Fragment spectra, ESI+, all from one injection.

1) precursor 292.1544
strong (>30%): 292.1552 [precursor]
weak (<5%): 130.0867 [C6H12NO2+] 160.1116 204.1016 [C12H14NO2+] 218.1173 [C13H16NO2+] 230.1542 [C15H20NO+] 232.1333 [C14H18NO2+] 246.1105 246.1480 248.1658 [C15H22NO2+] 274.1088 274.1449 [C16H20NO3+] 274.1809 275.1407
-> Composition C16H22NO4+; not identified further. Estimated probability 1.00. RT 0.6 min.

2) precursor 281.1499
strong (>30%): 281.1503 [precursor]
medium (5-30%): 245.1284 [C14H17N2O2+] 263.1390 [C14H19N2O3+]
weak (<5%): 221.1284 [C12H17N2O2+] 235.1091 [C12H15N2O3+] 235.1447 [C13H19N2O2+] 249.1221 263.1038 264.1207
-> Composition C14H21N2O4+; not identified further. Estimated probability 0.99. RT 0.6 min.
Candidates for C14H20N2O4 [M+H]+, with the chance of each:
  16% NCCCC(NC(Cc1ccccc1)C(=O)O)C(=O)O
  9% 2,5-bis(propylamino)terephthalic acid, CCCNc1cc(C(=O)O)c(NCCC)cc1C(=O)O
  75% not listed

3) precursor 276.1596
strong (>30%): 276.1600 [precursor]
weak (<5%): 176.1435 [C12H18N+] 188.1074 [C12H14NO+] 202.1226 [C13H16NO+] 214.1585 216.1023 [C13H14NO2+] 216.1383 [C14H18NO+] 230.1177 [C14H16NO2+] 230.1535 232.1321 244.1181 258.1112 258.1495 [C16H20NO2+] 259.1088
-> Composition C16H22NO3+; not identified further. Estimated probability 1.00. RT 0.6 min.
Candidates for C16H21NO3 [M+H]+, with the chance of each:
  12% Annotine, CC12CC34C5CCCN3CC=CC4(O)C1CC5OC2=O
  4% O=C1CC2=C(CCCN3CCC4=CCC(O)CC423)CO1
  3% Annotinine, CC1CC23C4CCCN2CC2OC2C13C1CC4OC1=O
  81% not listed

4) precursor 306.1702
strong (>30%): 306.1706 [precursor]
weak (<5%): 160.1121 [C11H14N+] 206.1175 [C12H16NO2+] 232.1332 [C14H18NO2+] 246.1117 246.1485 260.1271 260.1656 [C16H22NO2+] 262.1802 [C16H24NO2+] 274.1464 288.1262 288.1604 [C17H22NO3+] 288.1967 289.1555
-> Composition C17H24NO4+; not identified further. Estimated probability 0.99. RT 0.6 min.

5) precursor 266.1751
strong (>30%): 266.1757 [precursor]
weak (<5%): 127.0393 [C6H7O3+] 176.1072 [C11H14NO+] 178.1592 [C12H20N+] 206.1172 206.1548 [C13H20NO+] 220.0977 220.1320 220.1705 [C14H22NO+] 234.0968 248.0893 248.1285 248.1651 [C15H22NO2+] 249.1240
-> Composition C15H24NO3+; not identified further. Estimated probability 0.99. RT 0.7 min.

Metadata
Source given for the study: environmental samples
MS platform: Q Exactive
Preparation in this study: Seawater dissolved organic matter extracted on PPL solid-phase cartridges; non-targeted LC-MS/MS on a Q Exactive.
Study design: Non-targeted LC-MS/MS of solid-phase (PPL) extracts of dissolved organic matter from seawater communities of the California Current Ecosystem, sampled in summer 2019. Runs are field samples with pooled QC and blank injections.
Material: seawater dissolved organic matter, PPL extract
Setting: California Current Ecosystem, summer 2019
Extract: PPL solid-phase extraction
Title: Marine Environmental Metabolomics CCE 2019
